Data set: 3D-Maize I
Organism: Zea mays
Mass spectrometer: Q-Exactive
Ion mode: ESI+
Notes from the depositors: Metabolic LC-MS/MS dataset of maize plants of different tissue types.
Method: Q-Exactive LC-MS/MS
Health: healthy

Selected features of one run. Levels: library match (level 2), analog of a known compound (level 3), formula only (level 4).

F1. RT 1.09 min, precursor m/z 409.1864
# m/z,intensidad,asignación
144.0829,34,
146.0603,203,C9H8NO+
147.0652,32,
159.0933,29,
188.0706,999,C11H10NO2+
189.0743,169,
205.0972,282,C11H13N2O2+
206.1037,42,
248.0571,48,
Interpretation: Composition C22H25N4O4+; not identified further. Likely class: Indoles and derivatives.
Ranked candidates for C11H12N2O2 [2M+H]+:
- Tryptophan, NC(Cc1c[nH]c2ccccc12)C(=O)O (0.30)
- none of these (0.70)

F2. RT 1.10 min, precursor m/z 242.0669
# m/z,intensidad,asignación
125.0599,107,C7H9O2+
137.0473,401,C7H7NO2+•
153.0566,198,
166.0135,104,C7H4NO4+ loss of C3H8O2
179.0576,179,C9H9NO3+•
181.0369,424,C8H7NO4+•
196.0604,829,C9H10NO4+ loss of CH2O2
197.0669,97,
224.0553,999,C10H10NO5+ loss of H2O
225.0591,137,
Interpretation: Likely formula C10H11NO6 ([M+H]+, ion C10H12NO6+).
Ranked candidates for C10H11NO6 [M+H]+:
- 2,4-Dihydroxy-7,8-dimethoxy-2H-1,4-benzoxazin-3(4H)-one, COc1ccc2c(c1OC)OC(O)C(=O)N2O (0.15)
- 2,4-Dihydroxy-6,7-dimethoxy-2H-1,4-benzoxazin-3(4H)-one, COc1cc2c(cc1OC)N(O)C(=O)C(O)O2 (0.08)
- COc1cc(CC(=O)O)c([N+](=O)[O-])cc1OC (0.04)
- none of these (0.73)

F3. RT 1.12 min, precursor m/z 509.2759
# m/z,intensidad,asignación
84.0823,72,
112.1124,404,C7H14N+
129.1387,478,C7H17N2+
307.0601,96,C18H11O5+
364.1176,356,
365.1217,120,
435.1916,136,C25H27N2O5+ loss of C3H10N2
436.2034,46,
492.2491,90,C28H34N3O5+ loss of NH3
509.2758,999,C28H37N4O5+ precursor
Interpretation: Likely formula C28H36N4O5 ([M+H]+, ion C28H37N4O5+).

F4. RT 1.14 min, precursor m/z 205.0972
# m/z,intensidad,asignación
118.0652,82,C8H8N+ loss of C3H5NO2
132.0807,42,C9H10N+ loss of C2H3NO2
144.0807,120,C10H10N+ loss of CH3NO2
146.0599,712,C9H8NO+ loss of C2H5NO
147.0634,82,
159.0916,81,C10H11N2+ loss of CH2O2
170.0599,40,C11H8NO+ loss of H2O + NH3
188.0704,999,C11H10NO2+ loss of NH3
189.0738,149,
Interpretation: Neutral formula C11H12N2O2 ([M+H]+); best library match Tryptophan, SMILES NC(Cc1c[nH]c2ccccc12)C(=O)O. Could also be O=C(O)CNCc1c[nH]c2ccccc12. Belongs to Organoheterocyclic compounds / Indoles and derivatives.

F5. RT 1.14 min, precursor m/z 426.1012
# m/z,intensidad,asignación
147.0455,63,C9H7O2+
169.0489,59,
170.2037,39,
185.0423,999,C6H10NaO5+
188.0731,51,
191.0582,300,C10H9NO3+•
203.0556,205,C8H11O6+
231.0475,553,C7H12NaO7+
382.6955,38,
426.1027,459,C16H21NNaO11+ precursor
Interpretation: Likely formula C16H21NO11 ([M+Na]+, ion C16H21NNaO11+). Likely class: Organooxygen compounds.
Ranked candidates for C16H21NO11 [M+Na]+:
- COc1ccc2c(c1OC)OC(OC1OC(CO)C(O)C(O)C1O)C(=O)N2O (0.46)
- COc1ccc2c(c1)OC(O)(C1(O)C(O)OC(CO)C(O)C1O)C(=O)N2OC (0.05)
- COc1cc2c(cc1OC)N(O)C(=O)C(OC1OC(CO)C(O)C(O)C1O)O2 (in silico) (0.04)
- COc1c(CO)ccc2c1OC(OC1OC(CO)C(O)C(O)C1O)C(=O)N2O (0.04)
- none of these (0.41)

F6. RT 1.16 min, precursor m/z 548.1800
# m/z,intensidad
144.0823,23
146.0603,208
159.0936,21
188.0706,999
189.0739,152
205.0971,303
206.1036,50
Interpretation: No annotation.

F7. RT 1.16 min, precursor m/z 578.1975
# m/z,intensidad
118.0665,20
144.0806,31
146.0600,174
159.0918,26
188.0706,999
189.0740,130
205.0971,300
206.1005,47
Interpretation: Unknown.

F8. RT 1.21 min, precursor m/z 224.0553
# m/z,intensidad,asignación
123.0443,96,C7H7O2+
137.0472,352,C7H7NO2+•
166.0134,144,C7H4NO4+ loss of C3H6O
179.0577,349,C9H9NO3+•
180.0291,112,C8H6NO4+ loss of C2H4O
181.0369,139,C8H7NO4+•
196.0605,839,C9H10NO4+ loss of CO
197.0641,99,
208.0603,117,
224.0553,999,C10H10NO5+ precursor
Interpretation: Composition C10H10NO5+; not identified further.

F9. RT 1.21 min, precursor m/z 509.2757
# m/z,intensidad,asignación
84.0813,69,C5H10N+
112.1124,378,C7H14N+
129.1387,500,C7H17N2+
307.0604,72,C18H11O5+
364.1174,304,
365.1216,97,
435.1920,159,C25H27N2O5+ loss of C3H10N2
436.1929,49,
492.2495,83,C28H34N3O5+ loss of NH3
509.2755,999,C28H37N4O5+ precursor
Interpretation: Likely formula C28H36N4O5 ([M+H]+, ion C28H37N4O5+).

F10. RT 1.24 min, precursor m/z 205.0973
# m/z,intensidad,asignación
118.0654,80,C8H8N+ loss of C3H5NO2
132.0809,41,C9H10N+ loss of C2H3NO2
144.0808,117,C10H10N+ loss of CH3NO2
146.0600,702,C9H8NO+ loss of C2H5NO
147.0635,85,
159.0917,78,C10H11N2+ loss of CH2O2
170.0600,38,C11H8NO+ loss of H2O + NH3
188.0706,999,C11H10NO2+ loss of NH3
189.0739,155,
Interpretation: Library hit: Tryptophan; C11H12N2O2; [M+H]+; NC(Cc1c[nH]c2ccccc12)C(=O)O. Ambiguous: O=C(O)CNCc1c[nH]c2ccccc12 fits too. Class: Organoheterocyclic compounds / Indoles and derivatives.

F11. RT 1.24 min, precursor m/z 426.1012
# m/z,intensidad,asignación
169.0492,38,
185.0422,999,C6H10NaO5+
186.0478,48,
191.0553,228,C7H11O6+
203.0531,218,C6H12NaO6+
231.0479,466,C7H12NaO7+
246.0402,34,
282.9800,37,
409.1012,49,
426.1022,375,C16H21NNaO11+ precursor
Interpretation: Likely formula C16H21NO11 ([M+Na]+, ion C16H21NNaO11+). Likely class: Organooxygen compounds.
Ranked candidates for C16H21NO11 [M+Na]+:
- COc1ccc2c(c1OC)OC(OC1OC(CO)C(O)C(O)C1O)C(=O)N2O (0.46)
- COc1ccc2c(c1)OC(O)(C1(O)C(O)OC(CO)C(O)C1O)C(=O)N2OC (0.05)
- COc1cc2c(cc1OC)N(O)C(=O)C(OC1OC(CO)C(O)C(O)C1O)O2 (in silico) (0.04)
- COc1c(CO)ccc2c1OC(OC1OC(CO)C(O)C(O)C1O)C(=O)N2O (0.04)
- none of these (0.41)

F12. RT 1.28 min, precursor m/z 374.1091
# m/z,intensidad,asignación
85.0296,40,
127.0406,46,
147.0439,185,C9H7O2+
163.0405,74,C9H7O3+
166.0499,449,C8H8NO3+
168.0675,46,
178.0526,257,
194.0448,999,C9H8NO4+
195.0510,108,
212.0579,115,
Interpretation: DIMBOA + O-Hex, COc1ccc2c(c1)OC(OC1OC(CO)C(O)C(O)C1O)C(=O)N2O or a close isomer (C15H19NO10, [M+H]+).
Ranked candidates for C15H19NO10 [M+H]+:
- DIMBOA + O-Hex, COc1ccc2c(c1)OC(OC1OC(CO)C(O)C(O)C1O)C(=O)N2O (0.92)
- none of these (0.08)

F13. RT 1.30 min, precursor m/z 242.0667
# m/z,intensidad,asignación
123.0443,108,C7H7O2+
137.0472,423,C7H7NO2+•
153.0547,194,C8H9O3+ loss of C2H3NO3
166.0134,111,C7H4NO4+ loss of C3H8O2
179.0576,164,C9H9NO3+•
181.0370,445,C8H7NO4+•
196.0604,880,C9H10NO4+ loss of CH2O2
197.0639,110,
224.0553,999,C10H10NO5+ loss of H2O
225.0593,156,
Interpretation: Composition C10H12NO6+; not identified further.

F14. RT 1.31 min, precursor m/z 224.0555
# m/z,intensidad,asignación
123.0444,98,C7H7O2+
137.0472,354,C7H7NO2+•
164.0339,96,C8H6NO3+ loss of C2H4O2
166.0135,156,C7H4NO4+ loss of C3H6O
179.0577,354,C9H9NO3+•
180.0292,97,C8H6NO4+ loss of C2H4O
181.0369,163,C8H7NO4+•
196.0604,822,C9H10NO4+ loss of CO
208.0604,105,
224.0553,999,C10H10NO5+ precursor
Interpretation: Composition C10H10NO5+; not identified further.

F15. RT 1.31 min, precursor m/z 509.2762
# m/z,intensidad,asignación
84.0813,61,C5H10N+
112.1124,393,C7H14N+
129.1388,561,C7H17N2+
307.0601,109,C18H11O5+
364.1176,376,
365.1204,106,
435.1913,192,C25H27N2O5+ loss of C3H10N2
436.1935,80,
492.2490,104,C28H34N3O5+ loss of NH3
509.2759,999,C28H37N4O5+ precursor
Interpretation: Likely formula C28H36N4O5 ([M+H]+, ion C28H37N4O5+).

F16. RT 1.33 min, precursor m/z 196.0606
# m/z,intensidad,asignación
125.0598,108,C7H9O2+ loss of C2HNO2
137.0473,221,C7H7NO2+•
139.0627,99,C7H9NO2+•
140.0706,253,C7H10NO2+ loss of C2O2
150.0550,556,C8H8NO2+ loss of CH2O2
153.0545,264,C8H9O3+ loss of HNCO
172.9523,129,
178.0497,661,C9H8NO3+ loss of H2O
181.0370,110,C8H7NO4+•
196.0605,999,C9H10NO4+ precursor
Interpretation: Composition C9H10NO4+; not identified further.

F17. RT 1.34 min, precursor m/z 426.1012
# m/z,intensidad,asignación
169.0494,69,C8H9O4+
185.0420,999,C6H10NaO5+
186.0478,63,
190.0490,35,
191.0556,225,C7H11O6+
203.0528,228,C6H12NaO6+
218.0444,32,
231.0475,476,C7H12NaO7+
246.0408,61,
426.1007,411,C16H21NNaO11+ precursor
Interpretation: Likely formula C16H21NO11 ([M+Na]+, ion C16H21NNaO11+). Likely class: Organooxygen compounds.
Ranked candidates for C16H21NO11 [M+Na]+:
- COc1ccc2c(c1OC)OC(OC1OC(CO)C(O)C(O)C1O)C(=O)N2O (0.46)
- COc1ccc2c(c1)OC(O)(C1(O)C(O)OC(CO)C(O)C1O)C(=O)N2OC (0.05)
- COc1cc2c(cc1OC)N(O)C(=O)C(OC1OC(CO)C(O)C(O)C1O)O2 (in silico) (0.04)
- COc1c(CO)ccc2c1OC(OC1OC(CO)C(O)C(O)C1O)C(=O)N2O (0.04)
- none of these (0.41)

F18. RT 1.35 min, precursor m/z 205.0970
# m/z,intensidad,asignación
87.0446,56,
118.0654,74,C8H8N+ loss of C3H5NO2
144.0807,113,C10H10N+ loss of CH3NO2
146.0601,736,C9H8NO+ loss of C2H5NO
147.0443,118,
147.0633,83,
159.0919,71,C10H11N2+ loss of CH2O2
170.0597,48,C11H8NO+ loss of H2O + NH3
188.0706,999,C11H10NO2+ loss of NH3
189.0739,159,
Interpretation: [M+H]+, C11H12N2O2, NC(Cc1c[nH]c2ccccc12)C(=O)O, Tryptophan [level 2] Ambiguous: O=C(O)CNCc1c[nH]c2ccccc12 fits too.

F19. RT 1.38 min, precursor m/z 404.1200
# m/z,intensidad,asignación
137.0476,104,C7H7NO2+•
153.0567,92,
180.0681,91,
181.0369,178,C8H7NO4+•
196.0635,658,
208.0604,929,C10H10NO4+
224.0552,999,C10H10NO5+
225.0594,110,
226.0711,106,C10H12NO5+
259.1154,91,
Interpretation: Likely formula C16H21NO11 ([M+H]+, ion C16H22NO11+). Likely class: Organooxygen compounds.
Ranked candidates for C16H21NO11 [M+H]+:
- COc1ccc2c(c1OC)OC(OC1OC(CO)C(O)C(O)C1O)C(=O)N2O (0.46)
- COc1cc2c(cc1OC)N(O)C(=O)C(OC1OC(CO)C(O)C(O)C1O)O2 (in silico) (0.03)
- none of these (0.51)

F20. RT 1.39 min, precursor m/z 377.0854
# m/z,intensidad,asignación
140.0486,65,
147.0441,101,C9H7O2+
155.0721,61,
163.0413,56,
197.0447,52,C9H9O5+
199.0631,74,
215.0527,97,C7H12NaO6+
231.0112,105,C6H8NaO8+
233.0305,70,C8H9O8+
377.0842,999,C16H18NaO9+ precursor
Interpretation: Chlorogenic Acid, O=C(C=Cc1ccc(O)c(O)c1)OC1CC(O)(C(=O)O)CC(O)C1O or a close isomer (C16H18O9, [M+Na]+). Likely class: Organooxygen compounds.
Ranked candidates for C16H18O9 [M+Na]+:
- Chlorogenic Acid, O=C(C=Cc1ccc(O)c(O)c1)OC1CC(O)(C(=O)O)CC(O)C1O (0.45)
- Cryptochlorogenic acid, O=C(C=Cc1ccc(O)c(O)c1)OC1C(O)CC(O)(C(=O)O)CC1O (0.14)
- 1-Caffeoylquinic acid, O=C(C=Cc1ccc(O)c(O)c1)OC1(C(=O)O)CC(O)C(O)C(O)C1 (0.10)
- O=C(C=Cc1ccc(O)c(O)c1)OC1CC(O)C(C(=O)O)C(O)C1O (0.07)
- O=COC1(O)CC(O)C(OC(=O)C=Cc2ccc(O)c(O)c2)C(O)C1 (0.04)
- none of these (0.20)

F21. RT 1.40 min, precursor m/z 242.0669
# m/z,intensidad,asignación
125.0599,117,C7H9O2+
137.0472,410,C7H7NO2+•
153.0546,196,C8H9O3+ loss of C2H3NO3
166.0136,137,C7H4NO4+ loss of C3H8O2
179.0576,172,C9H9NO3+•
181.0370,437,C8H7NO4+•
196.0605,909,C9H10NO4+ loss of CH2O2
197.0638,126,
224.0553,999,C10H10NO5+ loss of H2O
225.0594,158,
Interpretation: Likely formula C10H11NO6 ([M+H]+, ion C10H12NO6+).
Ranked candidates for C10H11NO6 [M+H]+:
- 2,4-Dihydroxy-7,8-dimethoxy-2H-1,4-benzoxazin-3(4H)-one, COc1ccc2c(c1OC)OC(O)C(=O)N2O (0.15)
- 2,4-Dihydroxy-6,7-dimethoxy-2H-1,4-benzoxazin-3(4H)-one, COc1cc2c(cc1OC)N(O)C(=O)C(O)O2 (0.08)
- COc1cc(CC(=O)O)c([N+](=O)[O-])cc1OC (0.04)
- none of these (0.73)

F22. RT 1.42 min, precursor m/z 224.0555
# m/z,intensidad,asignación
123.0443,100,C7H7O2+
137.0472,347,C7H7NO2+•
164.0341,99,C8H6NO3+ loss of C2H4O2
166.0135,153,C7H4NO4+ loss of C3H6O
179.0577,378,C9H9NO3+•
180.0292,104,C8H6NO4+ loss of C2H4O
181.0368,150,C8H7NO4+•
196.0604,823,C9H10NO4+ loss of CO
197.0639,106,
224.0553,999,C10H10NO5+ precursor
Interpretation: Composition C10H10NO5+; not identified further.

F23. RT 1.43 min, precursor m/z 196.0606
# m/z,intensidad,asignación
123.0442,76,C7H7O2+ loss of C2H3NO2
125.0598,99,C7H9O2+ loss of C2HNO2
137.0472,205,C7H7NO2+•
140.0707,181,C7H10NO2+ loss of C2O2
150.0550,550,C8H8NO2+ loss of CH2O2
153.0546,301,C8H9O3+ loss of HNCO
178.0498,657,C9H8NO3+ loss of H2O
179.0535,80,
181.0368,117,C8H7NO4+•
196.0605,999,C9H10NO4+ precursor
Interpretation: Composition C9H10NO4+; not identified further.

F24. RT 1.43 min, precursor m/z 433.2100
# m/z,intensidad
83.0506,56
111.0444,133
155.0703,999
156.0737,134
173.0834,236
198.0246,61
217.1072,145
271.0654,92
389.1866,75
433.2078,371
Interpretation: Unknown.

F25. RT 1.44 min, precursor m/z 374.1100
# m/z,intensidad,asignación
110.0603,117,C6H8NO+
138.0548,95,C7H8NO2+
147.0462,85,
163.0414,88,
166.0499,999,C8H8NO3+
167.0537,106,
178.0499,409,C9H8NO3+
194.0448,948,C9H8NO4+
195.0490,117,
212.0587,93,
Interpretation: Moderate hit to DIMBOA + O-Hex, COc1ccc2c(c1)OC(OC1OC(CO)C(O)C(O)C1O)C(=O)N2O; C15H19NO10 as [M+H]+. The formula is firmer than the structure. Compound class: Organic oxygen compounds / Organooxygen compounds.

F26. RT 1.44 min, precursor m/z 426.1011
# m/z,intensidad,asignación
157.0494,48,C7H9O4+
169.0473,85,C6H10NaO4+
185.0422,999,C6H10NaO5+
186.0463,113,
191.0555,237,C7H11O6+
203.0530,233,C6H12NaO6+
218.0445,42,C11H8NO4+
231.0476,456,C7H12NaO7+
409.1053,58,
426.1012,416,C16H21NNaO11+ precursor
Interpretation: Likely formula C16H21NO11 ([M+Na]+, ion C16H21NNaO11+). Likely class: Organooxygen compounds.
Ranked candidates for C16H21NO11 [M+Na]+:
- COc1ccc2c(c1OC)OC(OC1OC(CO)C(O)C(O)C1O)C(=O)N2O (0.46)
- COc1ccc2c(c1)OC(O)(C1(O)C(O)OC(CO)C(O)C1O)C(=O)N2OC (0.05)
- COc1cc2c(cc1OC)N(O)C(=O)C(OC1OC(CO)C(O)C(O)C1O)O2 (in silico) (0.04)
- COc1c(CO)ccc2c1OC(OC1OC(CO)C(O)C(O)C1O)C(=O)N2O (0.04)
- none of these (0.41)

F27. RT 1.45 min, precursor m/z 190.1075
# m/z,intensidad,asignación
87.0446,999,C4H7O2+
88.0480,54,
88.0763,44,C4H10NO+
105.9634,66,
116.9679,44,
130.0864,595,C6H12NO2+ loss of C2H4O2
131.0899,42,
139.9823,54,
167.9771,110,
190.1073,107,C8H16NO4+ precursor
Interpretation: Composition C8H16NO4+; not identified further.

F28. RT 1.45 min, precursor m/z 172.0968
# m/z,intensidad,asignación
83.0498,71,C5H7O+ loss of C3H7NO2
87.0446,999,C4H7O2+ loss of C4H7NO
89.0714,81,
101.0601,63,C5H9O2+ loss of C3H5NO
111.0443,107,C6H7O2+ loss of C2H7NO
129.0549,97,C6H9O3+ loss of C2H5N
148.9772,114,
149.9404,83,
155.0703,154,C8H11O3+ loss of NH3
172.0968,259,C8H14NO3+ precursor
Interpretation: Composition C8H14NO3+; not identified further.

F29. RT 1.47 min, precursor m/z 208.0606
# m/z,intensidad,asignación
137.0472,295,C7H7NO2+•
149.0617,163,
163.0284,116,
165.0421,201,C8H7NO3+•
178.0499,574,C9H8NO3+ loss of CH2O
180.0656,999,C9H10NO3+ loss of CO
181.0695,131,
183.0528,153,C8H9NO4+•
193.0370,309,C9H7NO4+•
208.0604,587,C10H10NO4+ precursor
Interpretation: Composition C10H10NO4+; not identified further. Possibly formed in the source.

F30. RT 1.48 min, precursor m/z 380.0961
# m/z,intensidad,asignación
139.0965,15,
145.0306,19,
159.0397,16,
163.0405,53,C9H7O3+
177.0571,28,C13H7N+•
185.0448,54,C8H9O5+
218.0426,135,C9H9NNaO4+
230.9210,15,
337.0924,17,
380.0952,999,C15H19NNaO9+ precursor
Interpretation: Likely formula C15H19NO9 ([M+Na]+, ion C15H19NNaO9+).
Ranked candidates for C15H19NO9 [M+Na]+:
- HMBOA + O-Hex, COc1ccc2c(c1)OC(OC1OC(CO)C(O)C(O)C1O)C(=O)N2 (0.10)
- cyclo-dopa 5-O-glucoside, O=C(O)C1Cc2cc(OC3OC(CO)C(O)C(O)C3O)c(O)cc2N1 (0.04)
- O=C(C=Cc1ccc(O)c(O)c1)NOC1OC(CO)C(O)C(O)C1O (in silico) (0.03)
- none of these (0.83)
